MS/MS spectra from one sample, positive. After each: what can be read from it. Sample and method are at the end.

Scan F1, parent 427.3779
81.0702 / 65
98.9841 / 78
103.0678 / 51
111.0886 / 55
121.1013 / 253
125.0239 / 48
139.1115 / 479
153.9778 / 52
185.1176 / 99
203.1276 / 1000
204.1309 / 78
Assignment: Likely formula C26H50O4 ([M+H]+, ion C26H51O4+). Likely class: Fatty Acyls. Confidence 0.95. Eluted at 0.1 min.
Possible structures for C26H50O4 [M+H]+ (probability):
  bis (2ethylhexyl) sebacate, CCCCC(CC)COC(=O)CCCCCCCCC(=O)OCC(CC)CCCC 30%
  Dioctyl sebacate, CCCCCCCCOC(=O)CCCCCCCCC(=O)OCCCCCCCC 15%
  bis(6-methylheptyl) decanedioate, CC(C)CCCCCOC(=O)CCCCCCCCC(=O)OCCCCCC(C)C 5%
  bis(2,2,4-trimethylpentyl) decanedioate, CC(C)CC(C)(C)COC(=O)CCCCCCCCC(=O)OCC(C)(C)CC(C)C 3%
  not listed 47%
Peak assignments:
  81.0702 = C6H9+
  121.1013 = C9H13+
  139.1115 = C9H15O+
  185.1176 = C10H17O3+
  203.1276 = C10H19O4+

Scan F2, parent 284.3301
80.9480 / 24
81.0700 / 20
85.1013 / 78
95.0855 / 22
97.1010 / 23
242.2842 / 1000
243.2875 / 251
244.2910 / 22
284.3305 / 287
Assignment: The ion is C19H42N+. Likely class: Organonitrogen compounds. Confidence 1.00. Eluted at 2.4 min.
Peak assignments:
  85.1013 = C6H13+
  242.2842 = C16H36N+ (loss of C3H6)
  284.3305 = C19H42N+ (precursor)

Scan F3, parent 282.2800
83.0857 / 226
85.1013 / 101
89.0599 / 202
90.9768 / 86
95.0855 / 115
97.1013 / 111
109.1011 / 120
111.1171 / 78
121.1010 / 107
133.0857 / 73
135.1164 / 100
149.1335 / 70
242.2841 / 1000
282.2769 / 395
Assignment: The ion is C18H36NO+. Confidence 1.00. Eluted at 5.3 min.
Peak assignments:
  83.0857 = C6H11+
  85.1013 = C6H13+
  95.0855 = C7H11+
  97.1013 = C7H13+
  109.1011 = C8H13+
  111.1171 = C8H15+
  121.1010 = C9H13+
  135.1164 = C10H15+
  149.1335 = C11H17+
  282.2769 = C18H36NO+ (precursor)

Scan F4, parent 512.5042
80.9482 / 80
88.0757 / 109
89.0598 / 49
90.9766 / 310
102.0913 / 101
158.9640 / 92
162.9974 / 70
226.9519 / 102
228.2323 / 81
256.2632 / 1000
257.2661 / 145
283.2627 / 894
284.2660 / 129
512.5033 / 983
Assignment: The ion is C32H66NO3+. Confidence 0.99. Eluted at 2.9 min.
Peak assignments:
  88.0757 = C4H10NO+
  102.0913 = C5H12NO+
  228.2323 = C14H30NO+
  256.2632 = C16H34NO+
  283.2627 = C18H35O2+
  512.5033 = C32H66NO3+ (precursor)

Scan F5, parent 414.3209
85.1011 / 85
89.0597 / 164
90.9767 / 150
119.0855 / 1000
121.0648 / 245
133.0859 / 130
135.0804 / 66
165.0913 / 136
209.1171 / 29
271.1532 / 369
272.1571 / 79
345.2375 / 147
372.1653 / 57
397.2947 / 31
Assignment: Likely formula C23H40O5 ([M+NH4]+, ion C23H44NO5+). Confidence 0.96. Eluted at 2.4 min.
Possible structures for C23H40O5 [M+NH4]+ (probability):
  nonoxynol 4, CCCCCCCCCc1ccc(OCCOCCOCCOCCO)cc1 8%
  CCCCCCC(C)(C)c1ccc(OCCOCCOCCOCCO)cc1 5%
  not listed 87%
Peak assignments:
  85.1011 = C6H13+
  119.0855 = C9H11+
  121.0648 = C8H9O+
  135.0804 = C9H11O+
  165.0913 = C10H13O2+
  271.1532 = C14H23O5+

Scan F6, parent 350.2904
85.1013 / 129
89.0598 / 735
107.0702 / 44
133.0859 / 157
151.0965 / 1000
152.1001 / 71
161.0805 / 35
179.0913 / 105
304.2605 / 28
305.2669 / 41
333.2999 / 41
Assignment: Likely formula C18H36O5 ([M+NH4]+, ion C18H40NO5+). Confidence 0.98. Eluted at 5.6 min.
Possible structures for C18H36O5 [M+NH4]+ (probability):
  CCCCCCCCCCCOCCOCCOCCOC=O (in silico) 15%
  not listed 85%
Peak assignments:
  85.1013 = C6H13+
  107.0702 = C4H11O3+
  151.0965 = C6H15O4+
  179.0913 = C7H15O5+
  305.2669 = C17H37O4+ (loss of CH3NO)

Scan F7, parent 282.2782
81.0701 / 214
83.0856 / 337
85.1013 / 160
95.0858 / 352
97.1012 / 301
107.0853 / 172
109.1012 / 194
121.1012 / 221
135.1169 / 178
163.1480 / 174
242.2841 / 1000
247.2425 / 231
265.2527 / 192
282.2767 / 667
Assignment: The ion is C18H36NO+. Confidence 1.00. Eluted at 2.3 min.
Peak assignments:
  81.0701 = C6H9+
  83.0856 = C6H11+
  85.1013 = C6H13+
  95.0858 = C7H11+
  97.1012 = C7H13+
  107.0853 = C8H11+
  109.1012 = C8H13+
  121.1012 = C9H13+
  135.1169 = C10H15+
  247.2425 = C18H31+ (loss of H2O + NH3)
  265.2527 = C18H33O+ (loss of NH3)
  282.2767 = C18H36NO+ (precursor)

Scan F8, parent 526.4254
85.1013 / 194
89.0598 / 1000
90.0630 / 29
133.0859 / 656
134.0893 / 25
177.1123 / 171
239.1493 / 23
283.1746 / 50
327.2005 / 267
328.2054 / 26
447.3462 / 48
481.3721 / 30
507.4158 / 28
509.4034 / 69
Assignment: Best formula C34H55NO3 as [M+H]+; not identified further. Eluted at 9.2 min.
Peak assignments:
  85.1013 = C6H13+

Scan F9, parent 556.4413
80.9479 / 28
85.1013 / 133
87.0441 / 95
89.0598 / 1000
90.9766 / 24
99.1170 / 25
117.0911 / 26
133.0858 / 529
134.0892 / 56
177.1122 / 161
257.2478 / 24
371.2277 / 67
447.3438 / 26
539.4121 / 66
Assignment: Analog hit: Polidocanol | CCCCCCCCCCCCOCCOCCOCCOCCOCCOCCOCCOCCOCCO | [M+NH4]+ | delta -44.0262 | -C2H4O. Ion C28H62NO9+, neutral C28H58O9. The formula is firmer than the structure. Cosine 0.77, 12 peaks. Eluted at 2.5 min.
Peak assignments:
  85.1013 = C6H13+
  87.0441 = C4H7O2+
  89.0598 = C4H9O2+
  99.1170 = C7H15+
  117.0911 = C6H13O2+
  133.0858 = C6H13O3+
  177.1122 = C8H17O4+
  257.2478 = C16H33O2+
  371.2277 = C16H35O9+
  539.4121 = C28H59O9+ (loss of NH3)

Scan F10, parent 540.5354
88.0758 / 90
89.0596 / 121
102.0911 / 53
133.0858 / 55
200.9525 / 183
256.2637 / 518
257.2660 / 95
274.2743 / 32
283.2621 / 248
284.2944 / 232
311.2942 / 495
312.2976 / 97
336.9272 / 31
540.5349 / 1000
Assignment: The ion is C34H70NO3+. Confidence 0.99. Eluted at 5.3 min.
Peak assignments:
  88.0758 = C4H10NO+
  102.0911 = C5H12NO+
  256.2637 = C16H34NO+
  274.2743 = C16H36NO2+
  283.2621 = C18H35O2+
  284.2944 = C18H38NO+
  311.2942 = C20H39O2+
  540.5349 = C34H70NO3+ (precursor)

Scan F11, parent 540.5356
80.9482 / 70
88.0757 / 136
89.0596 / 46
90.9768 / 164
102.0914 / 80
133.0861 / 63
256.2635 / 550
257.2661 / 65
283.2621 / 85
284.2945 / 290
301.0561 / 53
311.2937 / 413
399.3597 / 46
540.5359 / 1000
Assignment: The ion is C34H70NO3+. Confidence 0.99. Eluted at 6.0 min.
Peak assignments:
  88.0757 = C4H10NO+
  102.0914 = C5H12NO+
  256.2635 = C16H34NO+
  283.2621 = C18H35O2+
  284.2945 = C18H38NO+
  311.2937 = C20H39O2+
  540.5359 = C34H70NO3+ (precursor)

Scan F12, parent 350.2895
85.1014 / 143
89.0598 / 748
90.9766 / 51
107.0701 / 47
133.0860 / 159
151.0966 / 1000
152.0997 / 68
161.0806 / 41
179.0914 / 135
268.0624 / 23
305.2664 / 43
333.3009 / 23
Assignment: Likely formula C18H36O5 ([M+NH4]+, ion C18H40NO5+). Confidence 0.97. Eluted at 9.3 min.
Possible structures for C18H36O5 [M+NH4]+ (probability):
  CCCCCCCCCCCOCCOCCOCCOC=O (in silico) 15%
  not listed 85%
Peak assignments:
  85.1014 = C6H13+
  107.0701 = C4H11O3+
  151.0966 = C6H15O4+
  161.0806 = C7H13O4+
  179.0914 = C7H15O5+
  305.2664 = C17H37O4+ (loss of CH3NO)

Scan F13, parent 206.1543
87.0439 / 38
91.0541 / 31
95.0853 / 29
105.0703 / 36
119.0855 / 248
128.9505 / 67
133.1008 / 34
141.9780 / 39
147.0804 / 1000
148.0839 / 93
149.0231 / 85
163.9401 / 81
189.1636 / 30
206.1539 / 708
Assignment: The ion is C13H20NO+. Confidence 0.99. Eluted at 1.0 min.
Peak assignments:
  119.0855 = C9H11+ (loss of C4H9NO)
  147.0804 = C10H11O+ (loss of C3H9N)
  206.1539 = C13H20NO+ (precursor)

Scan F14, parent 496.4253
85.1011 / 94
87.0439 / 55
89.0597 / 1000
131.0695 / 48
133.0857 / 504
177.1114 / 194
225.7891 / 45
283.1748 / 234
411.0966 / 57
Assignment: Likely formula C26H54O7 ([M+NH4]+, ion C26H58NO7+). Likely class: Organooxygen compounds. Confidence 0.90. Eluted at 5.7 min.
Possible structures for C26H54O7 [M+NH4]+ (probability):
  3,6,9,12,15,18-Hexaoxadotriacontan-1-ol, CCCCCCCCCCCCCCOCCOCCOCCOCCOCCOCCO 30%
  CCCCCCCCCCCCC(C)OCCOCCOCCOCCOCCOCCO (in silico) 7%
  not listed 63%
Peak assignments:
  85.1011 = C6H13+
  87.0439 = C4H7O2+
  131.0695 = C6H11O3+
  283.1748 = C12H27O7+

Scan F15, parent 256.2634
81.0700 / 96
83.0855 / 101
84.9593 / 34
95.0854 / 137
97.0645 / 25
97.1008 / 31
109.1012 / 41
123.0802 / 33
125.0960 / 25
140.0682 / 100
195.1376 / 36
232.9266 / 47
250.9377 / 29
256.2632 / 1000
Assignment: The ion is C16H34NO+. Confidence 0.95. Eluted at 1.7 min.
Peak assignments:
  81.0700 = C6H9+
  83.0855 = C6H11+
  95.0854 = C7H11+
  97.0645 = C6H9O+
  97.1008 = C7H13+
  109.1012 = C8H13+
  125.0960 = C8H13O+
  256.2632 = C16H34NO+ (precursor)

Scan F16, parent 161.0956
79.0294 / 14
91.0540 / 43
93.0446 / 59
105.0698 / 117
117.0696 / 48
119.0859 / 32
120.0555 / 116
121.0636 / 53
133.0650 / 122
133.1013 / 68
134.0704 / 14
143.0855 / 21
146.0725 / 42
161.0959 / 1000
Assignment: The ion is C11H13O+. Confidence 1.00. Eluted at 0.1 min.
Peak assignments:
  91.0540 = C7H7+ (loss of C4H6O)
  105.0698 = C8H9+ (loss of C3H4O)
  117.0696 = C9H9+ (loss of C2H4O)
  119.0859 = C9H11+ (loss of C2H2O)
  121.0636 = C8H9O+ (loss of C3H4)
  133.0650 = C9H9O+ (loss of C2H4)
  133.1013 = C10H13+ (loss of CO)
  143.0855 = C11H11+ (loss of H2O)
  146.0725 = C10H10O+•
  161.0959 = C11H13O+ (precursor)

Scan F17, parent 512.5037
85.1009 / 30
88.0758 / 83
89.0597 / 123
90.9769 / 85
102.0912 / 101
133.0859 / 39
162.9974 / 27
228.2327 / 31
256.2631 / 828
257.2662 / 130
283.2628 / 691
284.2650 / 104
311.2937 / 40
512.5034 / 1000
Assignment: The ion is C32H66NO3+. Confidence 0.99. Eluted at 2.3 min.
Peak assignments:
  88.0758 = C4H10NO+
  102.0912 = C5H12NO+
  256.2631 = C16H34NO+
  283.2628 = C18H35O2+
  311.2937 = C20H39O2+
  512.5034 = C32H66NO3+ (precursor)

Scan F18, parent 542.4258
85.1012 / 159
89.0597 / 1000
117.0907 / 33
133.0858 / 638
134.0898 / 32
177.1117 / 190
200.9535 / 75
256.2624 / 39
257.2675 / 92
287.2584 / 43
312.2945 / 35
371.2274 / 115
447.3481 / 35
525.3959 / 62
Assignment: Likely formula C27H56O9 ([M+NH4]+, ion C27H60NO9+). Likely class: Organooxygen compounds. Confidence 0.95. Eluted at 9.0 min.
Possible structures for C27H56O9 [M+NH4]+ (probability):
  CCCCCCCCCCCOCCOCCOCCOCCOCCOCCOCCOCCO 18%
  CCCCCCCCCC(C)OCCOCCOCCOCCOCCOCCOCCOCCO (in silico) 10%
  CCCCCCCCC(CC)OCCOCCOCCOCCOCCOCCOCCOCCO (in silico) 4%
  not listed 68%
Peak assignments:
  85.1012 = C6H13+
  89.0597 = C4H9O2+
  133.0858 = C6H13O3+
  177.1117 = C8H17O4+
  287.2584 = C17H35O3+
  371.2274 = C16H35O9+
  525.3959 = C27H57O9+ (loss of NH3)

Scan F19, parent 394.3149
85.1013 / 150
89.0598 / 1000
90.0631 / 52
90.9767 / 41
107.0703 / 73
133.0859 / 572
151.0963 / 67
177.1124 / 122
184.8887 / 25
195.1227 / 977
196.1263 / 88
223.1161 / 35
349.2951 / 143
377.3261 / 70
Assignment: Likely formula C20H40O6 ([M+NH4]+, ion C20H44NO6+). Likely class: Carboxylic acids and derivatives. Confidence 0.92. Eluted at 9.3 min.
Possible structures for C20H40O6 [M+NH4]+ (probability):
  CCCCCCCCCCCOCCOCCOCCOCCOC=O (in silico) 11%
  CCCCCCCCC=COCCOCCOCCOCCOCCO (in silico) 3%
  not listed 86%
Peak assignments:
  85.1013 = C6H13+
  89.0598 = C4H9O2+
  107.0703 = C4H11O3+
  133.0859 = C6H13O3+
  151.0963 = C6H15O4+
  177.1124 = C8H17O4+
  195.1227 = C8H19O5+
  349.2951 = C19H41O5+ (loss of CH3NO)

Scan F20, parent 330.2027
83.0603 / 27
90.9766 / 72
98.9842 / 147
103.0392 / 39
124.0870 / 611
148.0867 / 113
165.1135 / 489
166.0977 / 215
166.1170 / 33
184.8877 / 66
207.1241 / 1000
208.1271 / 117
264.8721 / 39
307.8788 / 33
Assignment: No annotation. Eluted at 9.8 min.

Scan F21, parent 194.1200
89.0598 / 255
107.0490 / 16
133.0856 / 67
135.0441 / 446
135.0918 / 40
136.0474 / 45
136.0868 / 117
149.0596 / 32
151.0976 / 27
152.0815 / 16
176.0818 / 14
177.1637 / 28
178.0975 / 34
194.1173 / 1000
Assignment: Unassigned. Eluted at 9.7 min.

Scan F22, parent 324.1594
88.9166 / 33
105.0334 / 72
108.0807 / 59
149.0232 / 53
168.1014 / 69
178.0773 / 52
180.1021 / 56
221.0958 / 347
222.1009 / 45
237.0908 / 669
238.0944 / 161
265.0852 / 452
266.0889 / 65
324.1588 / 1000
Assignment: The ion is C20H22NO3+. Confidence 1.00. Eluted at 1.3 min.
Peak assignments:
  105.0334 = C7H5O+
  108.0807 = C7H10N+
  149.0232 = C8H5O3+
  168.1014 = C9H14NO2+
  180.1021 = C10H14NO2+
  221.0958 = C16H13O+
  237.0908 = C16H13O2+ (loss of C4H9NO)
  265.0852 = C17H13O3+ (loss of C3H9N)
  324.1588 = C20H22NO3+ (precursor)

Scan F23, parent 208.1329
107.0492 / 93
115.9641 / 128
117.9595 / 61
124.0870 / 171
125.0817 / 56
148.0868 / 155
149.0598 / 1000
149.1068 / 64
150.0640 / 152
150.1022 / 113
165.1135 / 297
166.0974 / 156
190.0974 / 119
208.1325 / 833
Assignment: The ion is C12H18NO2+. Confidence 0.91. Eluted at 9.8 min.
Peak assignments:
  107.0492 = C7H7O+
  149.0598 = C9H9O2+ (loss of C3H9N)
  165.1135 = C10H15NO+•
  190.0974 = C12H14O2+•
  208.1325 = C12H18NO2+ (precursor)

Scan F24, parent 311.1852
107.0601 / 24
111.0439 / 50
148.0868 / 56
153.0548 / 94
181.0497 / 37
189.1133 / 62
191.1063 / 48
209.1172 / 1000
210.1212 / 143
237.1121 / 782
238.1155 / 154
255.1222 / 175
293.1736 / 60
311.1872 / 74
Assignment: Tentative composition C17H27O5+. Confidence 0.89. Eluted at 1.9 min.
Peak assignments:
  111.0439 = C6H7O2+
  153.0548 = C8H9O3+
  189.1133 = C9H17O4+
  191.1063 = C12H15O2+
  209.1172 = C12H17O3+
  237.1121 = C13H17O4+ (loss of C4H10O)
  255.1222 = C13H19O5+ (loss of C4H8)
  293.1736 = C17H25O4+ (loss of H2O)
  311.1872 = C17H27O5+ (precursor)

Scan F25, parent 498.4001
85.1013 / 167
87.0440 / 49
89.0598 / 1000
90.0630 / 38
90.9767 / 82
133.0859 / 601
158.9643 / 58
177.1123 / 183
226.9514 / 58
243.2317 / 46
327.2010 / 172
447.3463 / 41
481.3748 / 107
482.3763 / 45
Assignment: Likely formula C25H52O8 ([M+NH4]+, ion C25H56NO8+). Likely class: Organooxygen compounds. Confidence 0.99. Eluted at 2.4 min.
Possible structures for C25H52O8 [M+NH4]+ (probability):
  CCCCCCCCCCCOCCOCCOCCOCCOCCOCCOCCO 51%
  not listed 49%
Peak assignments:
  85.1013 = C6H13+
  87.0440 = C4H7O2+
  89.0598 = C4H9O2+
  133.0859 = C6H13O3+
  177.1123 = C8H17O4+
  243.2317 = C15H31O2+
  327.2010 = C14H31O8+
  481.3748 = C25H53O8+ (loss of NH3)

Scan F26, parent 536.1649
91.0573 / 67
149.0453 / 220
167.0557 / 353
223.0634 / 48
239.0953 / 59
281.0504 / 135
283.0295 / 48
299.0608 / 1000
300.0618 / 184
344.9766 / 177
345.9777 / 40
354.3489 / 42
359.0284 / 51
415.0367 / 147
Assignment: Unassigned. Eluted at 3.1 min.

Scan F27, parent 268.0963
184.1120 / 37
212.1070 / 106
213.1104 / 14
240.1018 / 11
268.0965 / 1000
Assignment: The ion is C16H14NO3+. Likely class: Coumarins and derivatives. Confidence 0.99. Eluted at 2.0 min.
Possible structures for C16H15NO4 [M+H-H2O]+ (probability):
  Coumarin 343, O=C(O)c1cc2cc3c4c(c2oc1=O)CCCN4CCC3 30%
  not listed 70%
Peak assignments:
  184.1120 = C13H14N+ (loss of C3O3)
  212.1070 = C14H14NO+ (loss of C2O2)
  240.1018 = C15H14NO2+ (loss of CO)
  268.0965 = C16H14NO3+ (precursor)

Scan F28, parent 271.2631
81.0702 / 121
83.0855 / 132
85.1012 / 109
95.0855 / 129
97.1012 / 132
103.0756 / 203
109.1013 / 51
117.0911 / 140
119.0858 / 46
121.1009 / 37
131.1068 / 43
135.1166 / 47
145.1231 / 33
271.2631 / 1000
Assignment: Likely formula C17H34O2 ([M+H]+, ion C17H35O2+). Confidence 0.97. Eluted at 0.1 min.
Peak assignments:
  81.0702 = C6H9+
  83.0855 = C6H11+
  85.1012 = C6H13+
  95.0855 = C7H11+
  97.1012 = C7H13+
  103.0756 = C5H11O2+
  109.1013 = C8H13+
  117.0911 = C6H13O2+
  121.1009 = C9H13+
  131.1068 = C7H15O2+
  135.1166 = C10H15+
  145.1231 = C8H17O2+
  271.2631 = C17H35O2+ (precursor)

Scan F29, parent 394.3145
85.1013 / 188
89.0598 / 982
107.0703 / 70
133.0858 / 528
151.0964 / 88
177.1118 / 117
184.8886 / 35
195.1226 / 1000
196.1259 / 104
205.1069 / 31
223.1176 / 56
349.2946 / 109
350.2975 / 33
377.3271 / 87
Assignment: The ion is C20H44NO6+. Likely class: Carboxylic acids and derivatives. May be an in-source fragment. Confidence 0.98. Eluted at 5.6 min.
Peak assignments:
  85.1013 = C6H13+
  89.0598 = C4H9O2+
  107.0703 = C4H11O3+
  133.0858 = C6H13O3+
  151.0964 = C6H15O4+
  177.1118 = C8H17O4+
  195.1226 = C8H19O5+
  223.1176 = C9H19O6+
  349.2946 = C19H41O5+ (loss of CH3NO)

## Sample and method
Acquired on: Q Exactive
Study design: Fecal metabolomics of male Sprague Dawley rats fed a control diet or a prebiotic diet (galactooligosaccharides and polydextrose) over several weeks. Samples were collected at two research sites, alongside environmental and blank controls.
Run type: blank
Project: ONR RatStudy
